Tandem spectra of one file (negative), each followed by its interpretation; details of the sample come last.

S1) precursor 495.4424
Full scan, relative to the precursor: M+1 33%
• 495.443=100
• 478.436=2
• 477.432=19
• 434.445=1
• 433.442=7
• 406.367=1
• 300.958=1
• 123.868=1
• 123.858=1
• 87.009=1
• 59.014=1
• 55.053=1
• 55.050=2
Likely formula C31H60O4 ([M-H]-, ion C31H59O4-). Elutes at 7.7 min. CE 28.
Fragment ions: m/z 59.014 C2H3O2-; m/z 87.009 C3H3O3-; m/z 433.442 C30H57O-; m/z 477.432 C31H57O3-; m/z 495.443 C31H59O4- precursor

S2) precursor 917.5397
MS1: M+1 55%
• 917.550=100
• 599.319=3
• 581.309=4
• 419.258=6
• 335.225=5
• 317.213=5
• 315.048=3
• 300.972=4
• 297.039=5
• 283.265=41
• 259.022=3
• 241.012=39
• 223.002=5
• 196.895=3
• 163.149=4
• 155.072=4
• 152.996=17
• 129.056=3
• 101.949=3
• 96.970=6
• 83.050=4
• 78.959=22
Likely formula C47H83O15P ([M-H]-, ion C47H82O15P-). Elutes at 7.6 min. CE 28.
Fragment ions: m/z 78.959 O3P-; m/z 83.050 C5H7O-; m/z 96.970 H2O4P-; m/z 129.056 C6H9O3-; m/z 152.996 C3H6O5P-; m/z 155.072 C8H11O3-; m/z 163.149 C12H19-; m/z 223.002 C6H8O7P-; m/z 241.012 C6H10O8P-; m/z 283.265 C18H35O2-; m/z 297.039 C9H14O9P-; m/z 315.048 C9H16O10P-; m/z 317.213 C20H29O3-; m/z 419.258 C21H40O6P-; m/z 581.309 C27H50O11P-; m/z 599.319 C27H52O12P-; m/z 917.550 C47H82O15P- precursor

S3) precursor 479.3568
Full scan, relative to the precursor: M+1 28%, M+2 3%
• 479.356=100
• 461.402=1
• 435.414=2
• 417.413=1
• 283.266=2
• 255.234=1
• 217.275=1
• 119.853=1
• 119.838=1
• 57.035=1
No confident match or formula. Elutes at 7.7 min. CE 28.

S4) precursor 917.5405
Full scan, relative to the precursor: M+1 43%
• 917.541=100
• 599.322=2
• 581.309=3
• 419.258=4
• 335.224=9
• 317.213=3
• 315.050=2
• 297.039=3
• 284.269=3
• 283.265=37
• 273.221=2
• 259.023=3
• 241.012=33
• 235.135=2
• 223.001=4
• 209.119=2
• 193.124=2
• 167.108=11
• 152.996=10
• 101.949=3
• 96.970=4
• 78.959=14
Likely formula C47H83O15P ([M-H]-, ion C47H82O15P-). Elutes at 7.3 min. CE 28.
Fragment ions: m/z 78.959 O3P-; m/z 96.970 H2O4P-; m/z 152.996 C3H6O5P-; m/z 167.108 C10H15O2-; m/z 193.124 C12H17O2-; m/z 209.119 C12H17O3-; m/z 223.001 C6H8O7P-; m/z 235.135 C14H19O3-; m/z 241.012 C6H10O8P-; m/z 259.023 C6H12O9P-; m/z 283.265 C18H35O2-; m/z 297.039 C9H14O9P-; m/z 315.050 C9H16O10P-; m/z 317.213 C20H29O3-; m/z 335.224 C20H31O4-; m/z 419.258 C21H40O6P-; m/z 581.309 C27H50O11P-; m/z 599.322 C27H52O12P-; m/z 917.541 C47H82O15P- precursor

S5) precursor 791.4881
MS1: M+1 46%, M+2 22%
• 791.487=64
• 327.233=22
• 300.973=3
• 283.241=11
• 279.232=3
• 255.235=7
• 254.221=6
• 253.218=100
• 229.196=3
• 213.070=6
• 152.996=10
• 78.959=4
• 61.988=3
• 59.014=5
Fragments are those of a phosphatidylglycerol (or its isomer BMP). Mass fits PG 16:1_22:6, C44H73O10P, as [M-H]-. Elutes at 7.6 min. CE 28.
Fragment ions: m/z 59.014 C2H3O2-; m/z 152.996 C3H6O5P-; m/z 213.070 C10H14O3P-; m/z 253.218 C16H29O2-; m/z 327.233 C22H31O2-; m/z 791.487 C44H72O10P- precursor

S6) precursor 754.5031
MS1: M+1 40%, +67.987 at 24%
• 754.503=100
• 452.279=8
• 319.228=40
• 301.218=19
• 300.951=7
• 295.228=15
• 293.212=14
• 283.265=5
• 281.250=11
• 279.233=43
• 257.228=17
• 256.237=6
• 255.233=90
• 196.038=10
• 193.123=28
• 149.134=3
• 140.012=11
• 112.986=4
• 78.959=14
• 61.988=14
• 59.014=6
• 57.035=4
The ion is C41H73NO9P-. Elutes at 7.5 min. CE 28.
Fragment ions: m/z 57.035 C3H5O-; m/z 59.014 C2H3O2-; m/z 78.959 O3P-; m/z 140.012 C2H7NO4P-; m/z 193.123 C12H17O2-; m/z 196.038 C5H11NO5P-; m/z 255.233 C16H31O2-; m/z 257.228 C19H29-; m/z 279.233 C18H31O2-; m/z 281.250 C18H33O2-; m/z 283.265 C18H35O2-; m/z 293.212 C18H29O3-; m/z 295.228 C18H31O3-; m/z 301.218 C20H29O2-; m/z 319.228 C20H31O3-; m/z 452.279 C21H43NO7P-; m/z 754.503 C41H73NO9P- precursor

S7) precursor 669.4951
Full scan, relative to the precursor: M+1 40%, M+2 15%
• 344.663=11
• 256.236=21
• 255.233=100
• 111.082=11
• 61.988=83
Unassigned. Elutes at 7.6 min. CE 28.

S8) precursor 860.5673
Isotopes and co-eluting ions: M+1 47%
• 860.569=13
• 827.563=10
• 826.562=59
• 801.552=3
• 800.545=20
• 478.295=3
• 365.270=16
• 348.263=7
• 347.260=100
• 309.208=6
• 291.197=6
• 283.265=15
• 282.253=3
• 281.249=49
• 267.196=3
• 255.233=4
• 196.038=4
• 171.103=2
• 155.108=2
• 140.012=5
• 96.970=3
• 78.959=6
No confident match or formula. Elutes at 7.5 min. CE 28.

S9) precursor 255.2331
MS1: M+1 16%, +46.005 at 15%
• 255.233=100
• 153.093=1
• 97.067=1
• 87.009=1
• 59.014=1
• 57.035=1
The ion is C16H31O2-. Possibly formed in the source. Elutes at 7.6 min. CE 28.
Fragment ions: m/z 57.035 C3H5O-; m/z 59.014 C2H3O2-; m/z 97.067 C6H9O-; m/z 255.233 C16H31O2- precursor

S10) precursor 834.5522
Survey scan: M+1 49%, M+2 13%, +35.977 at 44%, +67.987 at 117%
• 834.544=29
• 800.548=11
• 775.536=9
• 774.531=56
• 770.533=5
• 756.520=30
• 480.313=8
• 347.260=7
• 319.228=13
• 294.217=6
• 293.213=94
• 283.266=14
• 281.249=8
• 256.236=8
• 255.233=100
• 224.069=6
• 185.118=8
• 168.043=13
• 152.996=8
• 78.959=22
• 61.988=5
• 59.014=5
Lipid PC 34:2;O2 (C42H80NO10P, [M+HCOO]-); chains and positions are not fixed. Elutes at 7.5 min. CE 28.
Fragment ions: m/z 59.014 C2H3O2-; m/z 78.959 O3P-; m/z 152.996 C3H6O5P-; m/z 168.043 C4H11NO4P-; m/z 185.118 C10H17O3-; m/z 224.069 C7H15NO5P-; m/z 255.233 C16H31O2-; m/z 281.249 C18H33O2-; m/z 293.213 C18H29O3-; m/z 319.228 C20H31O3-; m/z 347.260 C22H35O3-; m/z 756.520 C41H75NO9P-; m/z 774.531 C41H77NO10P-; m/z 834.544 C43H81NO12P- precursor

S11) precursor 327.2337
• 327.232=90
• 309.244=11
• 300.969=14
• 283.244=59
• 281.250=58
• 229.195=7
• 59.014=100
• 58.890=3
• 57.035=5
The ion is C22H31O2-. Possibly formed in the source. Elutes at 7.4 min. CE 28.
Fragment ions: m/z 57.035 C3H5O-; m/z 59.014 C2H3O2-; m/z 283.244 C21H31-; m/z 327.232 C22H31O2- precursor

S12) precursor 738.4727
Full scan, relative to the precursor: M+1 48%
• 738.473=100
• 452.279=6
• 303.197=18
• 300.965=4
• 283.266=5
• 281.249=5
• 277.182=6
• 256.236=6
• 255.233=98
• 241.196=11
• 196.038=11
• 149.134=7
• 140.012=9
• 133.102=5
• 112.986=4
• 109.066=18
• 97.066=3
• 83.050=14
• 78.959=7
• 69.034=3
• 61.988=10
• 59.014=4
Level 4: C40H69NO9P-. Elutes at 7.5 min. CE 28.
Fragment ions: m/z 78.959 O3P-; m/z 83.050 C5H7O-; m/z 109.066 C7H9O-; m/z 133.102 C10H13-; m/z 140.012 C2H7NO4P-; m/z 149.134 C11H17-; m/z 196.038 C5H11NO5P-; m/z 241.196 C18H25-; m/z 255.233 C16H31O2-; m/z 277.182 C17H25O3-; m/z 281.249 C18H33O2-; m/z 303.197 C19H27O3-; m/z 452.279 C21H43NO7P-; m/z 738.473 C40H69NO9P- precursor

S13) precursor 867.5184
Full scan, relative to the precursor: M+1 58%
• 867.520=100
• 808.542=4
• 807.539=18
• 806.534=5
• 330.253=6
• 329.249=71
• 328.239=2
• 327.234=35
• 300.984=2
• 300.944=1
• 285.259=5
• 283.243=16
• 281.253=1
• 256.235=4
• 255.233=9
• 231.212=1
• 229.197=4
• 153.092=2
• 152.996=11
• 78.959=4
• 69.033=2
phosphatidylglycerol (or its isomer BMP); PG 22:5_22:6; C50H77O10P; [M-H]-. Elutes at 7.5 min. CE 28.
Fragment ions: m/z 78.959 O3P-; m/z 152.996 C3H6O5P-; m/z 229.197 C17H25-; m/z 255.233 C16H31O2-; m/z 283.243 C21H31-; m/z 285.259 C21H33-; m/z 327.234 C22H31O2-; m/z 329.249 C22H33O2-; m/z 867.520 C50H76O10P- precursor

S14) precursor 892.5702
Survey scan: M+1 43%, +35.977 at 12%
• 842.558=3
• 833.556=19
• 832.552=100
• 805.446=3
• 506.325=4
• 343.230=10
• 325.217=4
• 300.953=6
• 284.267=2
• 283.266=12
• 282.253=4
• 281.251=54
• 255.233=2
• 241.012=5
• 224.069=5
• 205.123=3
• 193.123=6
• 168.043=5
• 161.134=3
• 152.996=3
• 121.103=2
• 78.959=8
The ion is C49H83NO11P-. Likely class: Glycerophospholipids. Elutes at 7.5 min. CE 28.
Fragment ions: m/z 78.959 O3P-; m/z 168.043 C4H11NO4P-; m/z 193.123 C12H17O2-; m/z 224.069 C7H15NO5P-; m/z 241.012 C6H10O8P-; m/z 283.266 C18H35O2-; m/z 325.217 C22H29O2-; m/z 343.230 C22H31O3-; m/z 506.325 C25H49NO7P-; m/z 832.552 C47H79NO9P-

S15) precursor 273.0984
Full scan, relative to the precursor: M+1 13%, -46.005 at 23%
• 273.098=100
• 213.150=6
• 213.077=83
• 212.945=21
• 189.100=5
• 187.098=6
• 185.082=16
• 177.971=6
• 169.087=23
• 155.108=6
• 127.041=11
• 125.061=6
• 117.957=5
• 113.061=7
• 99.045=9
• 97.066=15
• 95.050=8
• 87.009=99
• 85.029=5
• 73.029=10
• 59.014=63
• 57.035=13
The ion is C12H17O7-. Elutes at 7.3 min. CE 28.
Fragment ions: m/z 57.035 C3H5O-; m/z 59.014 C2H3O2-; m/z 73.029 C3H5O2-; m/z 85.029 C4H5O2-; m/z 87.009 C3H3O3-; m/z 95.050 C6H7O-; m/z 97.066 C6H9O-; m/z 99.045 C5H7O2-; m/z 113.061 C6H9O2-; m/z 125.061 C7H9O2-; m/z 127.041 C6H7O3-; m/z 155.108 C9H15O2-; m/z 169.087 C9H13O3-; m/z 185.082 C9H13O4-; m/z 187.098 C9H15O4-; m/z 213.077 C10H13O5-; m/z 273.098 C12H17O7- precursor

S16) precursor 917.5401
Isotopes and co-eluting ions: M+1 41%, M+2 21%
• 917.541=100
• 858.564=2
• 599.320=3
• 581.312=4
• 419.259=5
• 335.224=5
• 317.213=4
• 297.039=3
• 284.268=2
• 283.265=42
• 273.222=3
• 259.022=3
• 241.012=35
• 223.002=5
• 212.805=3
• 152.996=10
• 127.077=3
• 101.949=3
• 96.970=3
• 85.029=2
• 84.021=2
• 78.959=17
Likely formula C47H83O15P ([M-H]-, ion C47H82O15P-). Likely class: Glycerophospholipids. Elutes at 7.4 min. CE 28.
Fragment ions: m/z 78.959 O3P-; m/z 85.029 C4H5O2-; m/z 96.970 H2O4P-; m/z 127.077 C7H11O2-; m/z 152.996 C3H6O5P-; m/z 223.002 C6H8O7P-; m/z 241.012 C6H10O8P-; m/z 259.022 C6H12O9P-; m/z 283.265 C18H35O2-; m/z 297.039 C9H14O9P-; m/z 317.213 C20H29O3-; m/z 335.224 C20H31O4-; m/z 581.312 C27H50O11P-; m/z 599.320 C27H52O12P-; m/z 917.541 C47H82O15P- precursor

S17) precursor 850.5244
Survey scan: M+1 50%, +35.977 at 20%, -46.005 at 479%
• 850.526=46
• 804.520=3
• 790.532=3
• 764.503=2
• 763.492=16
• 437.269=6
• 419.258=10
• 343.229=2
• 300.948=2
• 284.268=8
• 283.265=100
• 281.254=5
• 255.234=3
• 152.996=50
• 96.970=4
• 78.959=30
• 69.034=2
The ion is C46H77NO11P-. Likely class: Glycerophospholipids. Elutes at 7.6 min. CE 28.
Fragment ions: m/z 78.959 O3P-; m/z 96.970 H2O4P-; m/z 152.996 C3H6O5P-; m/z 283.265 C18H35O2-; m/z 419.258 C21H40O6P-; m/z 437.269 C21H42O7P-; m/z 763.492 C43H72O9P-; m/z 850.526 C46H77NO11P- precursor

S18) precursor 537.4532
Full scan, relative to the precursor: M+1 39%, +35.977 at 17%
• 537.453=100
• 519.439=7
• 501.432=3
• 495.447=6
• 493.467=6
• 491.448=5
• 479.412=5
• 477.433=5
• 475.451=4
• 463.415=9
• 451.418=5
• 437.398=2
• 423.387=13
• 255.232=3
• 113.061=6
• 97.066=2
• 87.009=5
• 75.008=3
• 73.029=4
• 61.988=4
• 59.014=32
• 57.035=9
The ion is C33H61O5-. Elutes at 7.3 min. CE 28.
Fragment ions: m/z 57.035 C3H5O-; m/z 59.014 C2H3O2-; m/z 75.008 C2H3O3-; m/z 87.009 C3H3O3-; m/z 97.066 C6H9O-; m/z 113.061 C6H9O2-; m/z 255.232 C16H31O2-; m/z 423.387 C27H51O3-; m/z 451.418 C29H55O3-; m/z 463.415 C30H55O3-; m/z 477.433 C31H57O3-; m/z 479.412 C30H55O4-; m/z 491.448 C32H59O3-; m/z 501.432 C33H57O3-; m/z 537.453 C33H61O5- precursor

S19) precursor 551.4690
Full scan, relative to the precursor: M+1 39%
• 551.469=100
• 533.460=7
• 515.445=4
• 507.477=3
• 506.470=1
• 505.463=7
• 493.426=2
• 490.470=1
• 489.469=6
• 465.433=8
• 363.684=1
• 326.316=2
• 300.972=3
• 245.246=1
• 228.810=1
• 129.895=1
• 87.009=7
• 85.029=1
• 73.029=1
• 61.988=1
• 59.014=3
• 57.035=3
The ion is C34H63O5-. Elutes at 7.3 min. CE 28.
Fragment ions: m/z 57.035 C3H5O-; m/z 59.014 C2H3O2-; m/z 73.029 C3H5O2-; m/z 85.029 C4H5O2-; m/z 87.009 C3H3O3-; m/z 465.433 C30H57O3-; m/z 489.469 C33H61O2-; m/z 493.426 C31H57O4-; m/z 505.463 C33H61O3-; m/z 533.460 C34H61O4-; m/z 551.469 C34H63O5- precursor

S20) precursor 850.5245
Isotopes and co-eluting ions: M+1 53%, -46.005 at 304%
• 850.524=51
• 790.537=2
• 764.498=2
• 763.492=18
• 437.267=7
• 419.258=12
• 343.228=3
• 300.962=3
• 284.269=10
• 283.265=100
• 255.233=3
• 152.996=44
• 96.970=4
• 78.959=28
The ion is C46H77NO11P-. Elutes at 7.5 min. CE 28.
Fragment ions: m/z 78.959 O3P-; m/z 152.996 C3H6O5P-; m/z 283.265 C18H35O2-; m/z 419.258 C21H40O6P-; m/z 437.267 C21H42O7P-; m/z 763.492 C43H72O9P-; m/z 850.524 C46H77NO11P- precursor

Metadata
Species: Mus musculus
Mass spectrometer: Thermo Q Exactive HF hybrid Orbitrap
Sample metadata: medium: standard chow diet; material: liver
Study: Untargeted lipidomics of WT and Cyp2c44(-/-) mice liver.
